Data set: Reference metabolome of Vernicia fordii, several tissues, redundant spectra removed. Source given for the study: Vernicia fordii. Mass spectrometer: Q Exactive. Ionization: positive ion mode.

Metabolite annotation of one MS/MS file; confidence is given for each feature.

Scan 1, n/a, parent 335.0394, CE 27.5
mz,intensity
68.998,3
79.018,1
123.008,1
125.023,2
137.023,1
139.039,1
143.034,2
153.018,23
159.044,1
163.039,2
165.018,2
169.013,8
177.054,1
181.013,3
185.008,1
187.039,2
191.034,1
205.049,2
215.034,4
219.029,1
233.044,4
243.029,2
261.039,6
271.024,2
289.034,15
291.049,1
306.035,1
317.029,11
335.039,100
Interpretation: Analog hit: Gossypetin | O=c1c(O)c(-c2ccc(O)c(O)c2)oc2c(O)c(O)cc(O)c12 | [M+H]+ | delta +15.9949 | +O. Likely C15H10O9, observed as [M+H]+. Likely change: an extra oxygen (hydroxylated or oxidized form). The formula is firmer than the structure.
Peaks: 335.039: precursor; 317.029: C15H9O8+ loss of H2O; 289.034: C14H9O7+ loss of CH2O2; 261.039: C13H9O6+ loss of C2H2O3; 243.029: C13H7O5+ loss of C2H4O4; 233.044: C12H9O5+ loss of C3H2O4; 219.029: C11H7O5+ loss of C4H4O4; 215.034: C12H7O4+ loss of C3H4O5; 205.049: C11H9O4+ loss of C4H2O5; 191.034: C10H7O4+ loss of C5H4O5; 187.039: C11H7O3+ loss of C4H4O6; 185.008: C7H5O6+ loss of C8H6O3; 181.013: C8H5O5+ loss of C7H6O4; 169.013: C7H5O5+ loss of C8H6O4; 165.018: C8H5O4+ loss of C7H6O5; 163.039: C9H7O3+ loss of C6H4O6; 159.044: C10H7O2+ loss of C5H4O7; 153.018: C7H5O4+ loss of C8H6O5; 139.039: C7H7O3+ loss of C8H4O6; 137.023: C7H5O3+ loss of C8H6O6; 125.023: C6H5O3+; 68.998: C3HO2+

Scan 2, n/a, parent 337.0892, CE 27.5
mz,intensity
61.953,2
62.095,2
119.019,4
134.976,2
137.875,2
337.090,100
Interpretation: Unknown.

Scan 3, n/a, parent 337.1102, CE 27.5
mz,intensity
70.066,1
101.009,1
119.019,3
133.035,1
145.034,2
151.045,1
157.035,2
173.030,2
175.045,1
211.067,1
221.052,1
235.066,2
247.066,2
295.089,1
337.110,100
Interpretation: No annotation.

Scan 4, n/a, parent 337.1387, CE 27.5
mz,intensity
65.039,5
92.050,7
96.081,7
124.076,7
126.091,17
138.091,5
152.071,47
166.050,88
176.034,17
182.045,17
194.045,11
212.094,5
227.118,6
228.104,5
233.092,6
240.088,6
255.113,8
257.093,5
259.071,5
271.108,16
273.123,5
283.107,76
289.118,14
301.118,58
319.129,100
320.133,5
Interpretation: Ion C16H21N2O6+, likely [M+H]+ of C16H20N2O6; structure open. Estimated probability 0.99.
Peaks: 319.129: C16H19N2O5+ loss of H2O; 301.118: C16H17N2O4+ loss of 2 H2O; 289.118: C15H17N2O4+ loss of CH4O2; 283.107: C16H15N2O3+ loss of 3 H2O; 273.123: C15H17N2O3+ loss of CH2O2 + H2O; 271.108: C15H15N2O3+ loss of CH6O3; 259.071: C13H11N2O4+ loss of C3H10O2; 257.093: C14H13N2O3+ loss of C2H8O3; 255.113: C15H15N2O2+ loss of CH6O4; 240.088: C11H14NO5+ loss of C5H7NO; 233.092: C12H13N2O3+ loss of C4H8O3; 227.118: C14H15N2O+ loss of C2H6O5; 194.045: C9H8NO4+ loss of C7H13NO2; 182.045: C8H8NO4+ loss of C8H13NO2; 176.034: C9H6NO3+ loss of C7H15NO3; 166.050: C8H8NO3+ loss of C8H13NO3; 152.071: C8H10NO2+ loss of C8H11NO4; 138.091: C8H12NO+ loss of C8H9NO5; 126.091: C7H12NO+; 124.076: C7H10NO+; 96.081: C6H10N+; 92.050: C6H6N+; 65.039: C5H5+

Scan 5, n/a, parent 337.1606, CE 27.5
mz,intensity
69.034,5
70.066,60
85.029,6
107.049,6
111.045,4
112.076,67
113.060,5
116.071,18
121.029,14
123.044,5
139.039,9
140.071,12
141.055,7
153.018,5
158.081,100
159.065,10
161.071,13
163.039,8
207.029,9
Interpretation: Ion C13H25N2O8+, likely [M+NH4]+ of C13H21NO8; structure open. Estimated probability 0.93.
Peaks: 163.039: C9H7O3+ loss of C4H18N2O5; 161.071: C9H9N2O+ loss of C4H16O7; 159.065: C7H11O4+ loss of C6H14N2O4; 158.081: C7H12NO3+ loss of C6H13NO5; 153.018: C7H5O4+ loss of C6H20N2O4; 141.055: C7H9O3+ loss of C6H16N2O5; 140.071: C7H10NO2+ loss of C6H15NO6; 139.039: C7H7O3+ loss of C6H18N2O5; 123.044: C7H7O2+; 121.029: C7H5O2+; 116.071: C5H10NO2+; 113.060: C6H9O2+; 112.076: C6H10NO+; 111.045: C6H7O2+; 107.049: C7H7O+; 85.029: C4H5O2+; 70.066: C4H8N+; 69.034: C4H5O+
Chance of each structure for C13H21NO8 [M+NH4]+: CC(=O)N1CCCC1C(=O)OC1OC(CO)C(O)C(O)C1O (in silico), p=0.13; something else, p=0.87

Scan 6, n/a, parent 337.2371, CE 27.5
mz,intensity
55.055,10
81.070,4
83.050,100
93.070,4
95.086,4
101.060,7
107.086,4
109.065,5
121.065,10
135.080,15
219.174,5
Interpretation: Ion C20H33O4+, likely [M+H]+ of C20H32O4; structure open. Estimated probability 0.73.
Peaks: 219.174: C15H23O+ loss of C5H10O3; 135.080: C9H11O+; 121.065: C8H9O+; 109.065: C7H9O+; 107.086: C8H11+; 101.060: C5H9O2+; 95.086: C7H11+; 93.070: C7H9+; 83.050: C5H7O+; 81.070: C6H9+; 55.055: C4H7+

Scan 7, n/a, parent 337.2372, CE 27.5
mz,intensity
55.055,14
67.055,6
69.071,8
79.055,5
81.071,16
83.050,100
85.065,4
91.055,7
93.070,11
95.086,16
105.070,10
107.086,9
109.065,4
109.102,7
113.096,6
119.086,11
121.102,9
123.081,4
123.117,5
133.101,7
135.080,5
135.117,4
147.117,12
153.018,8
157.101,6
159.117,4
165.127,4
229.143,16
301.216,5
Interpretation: Ion C20H33O4+, likely [M+H]+ of C20H32O4; structure open. Estimated probability 0.73.
Peaks: 301.216: C20H29O2+ loss of 2 H2O; 229.143: C12H21O4+ loss of C8H12; 165.127: C11H17O+ loss of C9H16O3; 159.117: C12H15+ loss of C8H18O4; 157.101: C12H13+ loss of C8H20O4; 153.018: C7H5O4+ loss of C13H28; 147.117: C11H15+ loss of C9H18O4; 135.117: C10H15+; 135.080: C9H11O+; 133.101: C10H13+; 123.117: C9H15+; 123.081: C8H11O+; 121.102: C9H13+; 119.086: C9H11+; 113.096: C7H13O+; 109.102: C8H13+; 109.065: C7H9O+; 107.086: C8H11+; 105.070: C8H9+; 95.086: C7H11+; 93.070: C7H9+; 91.055: C7H7+; 85.065: C5H9O+; 83.050: C5H7O+; 81.071: C6H9+; 79.055: C6H7+; 69.071: C5H9+; 67.055: C5H7+; 55.055: C4H7+

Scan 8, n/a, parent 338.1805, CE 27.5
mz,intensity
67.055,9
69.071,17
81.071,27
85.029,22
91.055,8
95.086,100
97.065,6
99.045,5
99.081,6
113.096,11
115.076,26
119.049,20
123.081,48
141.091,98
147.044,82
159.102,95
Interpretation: Ion C14H28NO8+, likely [M+NH4]+ of C14H24O8; structure open. Estimated probability 0.98.
Peaks: 159.102: C8H15O3+ loss of C6H13NO5; 147.044: C9H7O2+ loss of C5H21NO6; 141.091: C8H13O2+ loss of C6H15NO6; 123.081: C8H11O+; 119.049: C8H7O+; 115.076: C6H11O2+; 113.096: C7H13O+; 99.081: C6H11O+; 99.045: C5H7O2+; 97.065: C6H9O+; 95.086: C7H11+; 91.055: C7H7+; 85.029: C4H5O2+; 81.071: C6H9+; 69.071: C5H9+; 67.055: C5H7+

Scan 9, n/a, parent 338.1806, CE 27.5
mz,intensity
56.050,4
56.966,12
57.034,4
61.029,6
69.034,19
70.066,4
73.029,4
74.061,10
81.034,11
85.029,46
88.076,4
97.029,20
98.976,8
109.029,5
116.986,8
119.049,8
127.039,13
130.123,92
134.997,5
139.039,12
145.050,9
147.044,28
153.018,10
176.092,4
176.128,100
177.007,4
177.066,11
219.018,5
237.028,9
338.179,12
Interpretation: Ion C14H28NO8+, likely [M+H]+ of C14H27NO8; structure open. Estimated probability 0.95.
Peaks: 338.179: precursor; 176.128: C8H18NO3+ loss of C6H10O5; 176.092: C7H14NO4+ loss of C7H14O4; 153.018: C7H5O4+ loss of C7H23NO4; 147.044: C9H7O2+ loss of C5H21NO6; 145.050: C6H9O4+ loss of C8H19NO4; 139.039: C7H7O3+ loss of C7H21NO5; 130.123: C7H16NO+; 127.039: C6H7O3+; 119.049: C8H7O+; 109.029: C6H5O2+; 97.029: C5H5O2+; 88.076: C4H10NO+; 85.029: C4H5O2+; 81.034: C5H5O+; 74.061: C3H8NO+; 73.029: C3H5O2+; 70.066: C4H8N+; 69.034: C4H5O+; 61.029: C2H5O2+; 57.034: C3H5O+; 56.050: C3H6N+

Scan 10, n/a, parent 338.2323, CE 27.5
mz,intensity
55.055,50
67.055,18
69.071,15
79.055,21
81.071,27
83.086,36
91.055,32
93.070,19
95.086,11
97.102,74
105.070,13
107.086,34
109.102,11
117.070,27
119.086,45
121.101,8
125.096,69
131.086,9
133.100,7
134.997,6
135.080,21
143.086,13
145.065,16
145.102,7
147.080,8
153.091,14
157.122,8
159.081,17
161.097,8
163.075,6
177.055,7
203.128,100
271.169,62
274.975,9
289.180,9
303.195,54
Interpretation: Ion C19H32NO4+, likely [M+NH4]+ of C19H28O4; structure open. Estimated probability 0.98.
Peaks: 303.195: C19H27O3+ loss of H2O + NH3; 289.180: C18H25O3+ loss of CH7NO; 271.169: C18H23O2+ loss of CH9NO2; 203.128: C10H19O4+ loss of C9H13N; 177.055: C10H9O3+ loss of C9H23NO; 163.075: C10H11O2+ loss of C9H21NO2; 161.097: C11H13O+ loss of C8H19NO3; 159.081: C11H11O+ loss of C8H21NO3; 157.122: C9H17O2+ loss of C10H15NO2; 153.091: C9H13O2+ loss of C10H19NO2; 147.080: C10H11O+ loss of C9H21NO3; 145.102: C11H13+ loss of C8H19NO4; 145.065: C10H9O+ loss of C9H23NO3; 143.086: C11H11+ loss of C8H21NO4; 135.080: C9H11O+; 133.100: C10H13+; 131.086: C10H11+; 125.096: C8H13O+; 121.101: C9H13+; 119.086: C9H11+; 117.070: C9H9+; 109.102: C8H13+; 107.086: C8H11+; 105.070: C8H9+; 97.102: C7H13+; 95.086: C7H11+; 93.070: C7H9+; 91.055: C7H7+; 83.086: C6H11+; 81.071: C6H9+; 79.055: C6H7+; 69.071: C5H9+; 67.055: C5H7+; 55.055: C4H7+

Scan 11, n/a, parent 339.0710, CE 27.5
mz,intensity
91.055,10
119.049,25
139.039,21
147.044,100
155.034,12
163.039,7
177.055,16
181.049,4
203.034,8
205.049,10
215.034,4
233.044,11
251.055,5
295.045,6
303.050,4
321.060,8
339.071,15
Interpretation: Ion C15H15O9+, likely [M+H]+ of C15H14O9; structure open. Estimated probability 0.92.
Peaks: 339.071: precursor; 321.060: C15H13O8+ loss of H2O; 303.050: C15H11O7+ loss of 2 H2O; 295.045: C13H11O8+ loss of C2H4O; 251.055: C12H11O6+ loss of C3H4O3; 233.044: C12H9O5+ loss of C3H6O4; 215.034: C12H7O4+ loss of C3H8O5; 205.049: C11H9O4+ loss of C4H6O5; 203.034: C11H7O4+ loss of C4H8O5; 181.049: C9H9O4+ loss of C6H6O5; 177.055: C10H9O3+ loss of C5H6O6; 163.039: C9H7O3+ loss of C6H8O6; 155.034: C7H7O4+ loss of C8H8O5; 147.044: C9H7O2+ loss of C6H8O7; 139.039: C7H7O3+; 119.049: C8H7O+; 91.055: C7H7+
Chance of each structure for C15H14O9 [M+H]+: O=C(O)CC(C(=O)O)C(O)(C(=O)O)C(=O)C=Cc1ccc(O)cc1, p=0.24; something else, p=0.76

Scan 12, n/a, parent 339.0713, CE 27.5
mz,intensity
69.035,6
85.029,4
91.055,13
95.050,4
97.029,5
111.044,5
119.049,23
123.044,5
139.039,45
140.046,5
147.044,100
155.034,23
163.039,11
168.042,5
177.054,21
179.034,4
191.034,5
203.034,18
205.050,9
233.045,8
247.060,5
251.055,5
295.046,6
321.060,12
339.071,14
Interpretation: Ion C15H15O9+, likely [M+H]+ of C15H14O9; structure open. Estimated probability 0.92.
Peaks: 339.071: precursor; 321.060: C15H13O8+ loss of H2O; 251.055: C12H11O6+ loss of C3H4O3; 247.060: C13H11O5+ loss of C2H4O4; 233.045: C12H9O5+ loss of C3H6O4; 205.050: C11H9O4+ loss of C4H6O5; 203.034: C11H7O4+ loss of C4H8O5; 191.034: C10H7O4+ loss of C5H8O5; 179.034: C9H7O4+ loss of C6H8O5; 177.054: C10H9O3+ loss of C5H6O6; 163.039: C9H7O3+ loss of C6H8O6; 155.034: C7H7O4+ loss of C8H8O5; 147.044: C9H7O2+ loss of C6H8O7; 139.039: C7H7O3+; 123.044: C7H7O2+; 119.049: C8H7O+; 111.044: C6H7O2+; 97.029: C5H5O2+; 95.050: C6H7O+; 91.055: C7H7+; 85.029: C4H5O2+; 69.035: C4H5O+
Chance of each structure for C15H14O9 [M+H]+: O=C(O)CC(C(=O)O)C(O)(C(=O)O)C(=O)C=Cc1ccc(O)cc1, p=0.24; something else, p=0.76

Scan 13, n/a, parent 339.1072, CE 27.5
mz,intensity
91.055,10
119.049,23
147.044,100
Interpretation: The ion is C16H19O8+. Estimated probability 1.00.
Peaks: 147.044: C9H7O2+ loss of C7H12O6; 119.049: C8H7O+; 91.055: C7H7+

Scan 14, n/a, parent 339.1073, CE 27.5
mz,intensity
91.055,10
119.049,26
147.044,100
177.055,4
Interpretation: [M+H]+ of 1,3,4-trihydroxy-5-[(E)-3-(4-hydroxyphenyl)prop-2-enoyl]oxycyclohexane-1-carboxylic acid (C16H18O8); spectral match. O=C(C=Cc1ccc(O)cc1)OC1CC(O)(C(=O)O)CC(O)C1O The isomer 4-P-Coumaroylquinic acid (O=C(C=Cc1ccc(O)cc1)OC1C(O)CC(O)(C(=O)O)CC1O) fits about as well.
Peaks: 147.044: C9H7O2+ loss of C7H12O6; 119.049: C8H7O+; 91.055: C7H7+

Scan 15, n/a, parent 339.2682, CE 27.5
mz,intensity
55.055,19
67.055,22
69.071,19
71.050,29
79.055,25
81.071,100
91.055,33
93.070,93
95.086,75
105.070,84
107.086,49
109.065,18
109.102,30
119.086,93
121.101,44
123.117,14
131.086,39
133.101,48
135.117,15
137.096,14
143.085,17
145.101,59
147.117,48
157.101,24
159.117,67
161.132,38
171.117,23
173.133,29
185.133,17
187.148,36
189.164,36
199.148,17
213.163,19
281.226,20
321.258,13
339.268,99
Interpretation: The ion is C24H35O+. Estimated probability 0.97.
Peaks: 339.268: precursor; 321.258: C24H33+ loss of H2O; 281.226: C21H29+ loss of C3H6O; 199.148: C15H19+ loss of C9H16O; 189.164: C14H21+ loss of C10H14O; 187.148: C14H19+ loss of C10H16O; 185.133: C14H17+ loss of C10H18O; 173.133: C13H17+ loss of C11H18O; 171.117: C13H15+ loss of C11H20O; 161.132: C12H17+ loss of C12H18O; 159.117: C12H15+ loss of C12H20O; 157.101: C12H13+ loss of C12H22O; 147.117: C11H15+ loss of C13H20O; 145.101: C11H13+ loss of C13H22O; 143.085: C11H11+ loss of C13H24O; 137.096: C9H13O+; 135.117: C10H15+; 133.101: C10H13+; 131.086: C10H11+; 123.117: C9H15+; 121.101: C9H13+; 119.086: C9H11+; 109.102: C8H13+; 109.065: C7H9O+; 107.086: C8H11+; 105.070: C8H9+; 95.086: C7H11+; 93.070: C7H9+; 91.055: C7H7+; 81.071: C6H9+; 79.055: C6H7+; 71.050: C4H7O+; 69.071: C5H9+; 67.055: C5H7+; 55.055: C4H7+

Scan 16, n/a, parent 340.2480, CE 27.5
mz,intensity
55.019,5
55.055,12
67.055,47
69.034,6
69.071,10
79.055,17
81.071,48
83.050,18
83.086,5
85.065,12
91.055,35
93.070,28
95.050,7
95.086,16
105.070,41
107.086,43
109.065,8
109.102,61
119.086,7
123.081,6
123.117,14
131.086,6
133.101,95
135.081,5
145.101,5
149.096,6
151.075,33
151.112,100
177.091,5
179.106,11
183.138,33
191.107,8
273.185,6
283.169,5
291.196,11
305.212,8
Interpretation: Ion C19H34NO4+, likely [M+NH4]+ of C19H30O4; structure open. Estimated probability 0.96.
Peaks: 305.212: C19H29O3+ loss of H2O + NH3; 291.196: C18H27O3+ loss of CH7NO; 273.185: C18H25O2+ loss of CH9NO2; 183.138: C11H19O2+ loss of C8H15NO2; 179.106: C11H15O2+ loss of C8H19NO2; 177.091: C11H13O2+ loss of C8H21NO2; 151.112: C10H15O+ loss of C9H19NO3; 151.075: C9H11O2+ loss of C10H23NO2; 149.096: C10H13O+ loss of C9H21NO3; 145.101: C11H13+ loss of C8H21NO4; 135.081: C9H11O+; 133.101: C10H13+; 131.086: C10H11+; 123.117: C9H15+; 123.081: C8H11O+; 119.086: C9H11+; 109.102: C8H13+; 109.065: C7H9O+; 107.086: C8H11+; 105.070: C8H9+; 95.086: C7H11+; 95.050: C6H7O+; 93.070: C7H9+; 91.055: C7H7+; 85.065: C5H9O+; 83.086: C6H11+; 83.050: C5H7O+; 81.071: C6H9+; 79.055: C6H7+; 69.071: C5H9+; 69.034: C4H5O+; 67.055: C5H7+; 55.055: C4H7+; 55.019: C3H3O+

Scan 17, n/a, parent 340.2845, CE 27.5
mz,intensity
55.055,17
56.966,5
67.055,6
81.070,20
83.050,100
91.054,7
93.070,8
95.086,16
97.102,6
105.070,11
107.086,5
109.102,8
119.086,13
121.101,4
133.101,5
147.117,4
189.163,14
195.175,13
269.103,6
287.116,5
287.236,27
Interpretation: Ion C20H38NO3+, likely [M+NH4]+ of C20H34O3; structure open. Estimated probability 0.98.
Peaks: 195.175: C13H23O+ loss of C7H15NO2; 147.117: C11H15+ loss of C9H23NO3; 133.101: C10H13+; 121.101: C9H13+; 119.086: C9H11+; 109.102: C8H13+; 107.086: C8H11+; 105.070: C8H9+; 97.102: C7H13+; 95.086: C7H11+; 93.070: C7H9+; 91.054: C7H7+; 83.050: C5H7O+; 81.070: C6H9+; 67.055: C5H7+; 55.055: C4H7+

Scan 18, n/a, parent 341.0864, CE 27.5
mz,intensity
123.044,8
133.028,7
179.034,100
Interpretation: [M+H]+ of Esculin (C15H16O9); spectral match. O=c1ccc2cc(OC3OC(CO)C(O)C(O)C3O)c(O)cc2o1 Could also be Cichoriin (O=c1ccc2cc(O)c(OC3OC(CO)C(O)C(O)C3O)cc2o1).
Peaks: 179.034: C9H7O4+ loss of C6H10O5; 133.028: C8H5O2+; 123.044: C7H7O2+
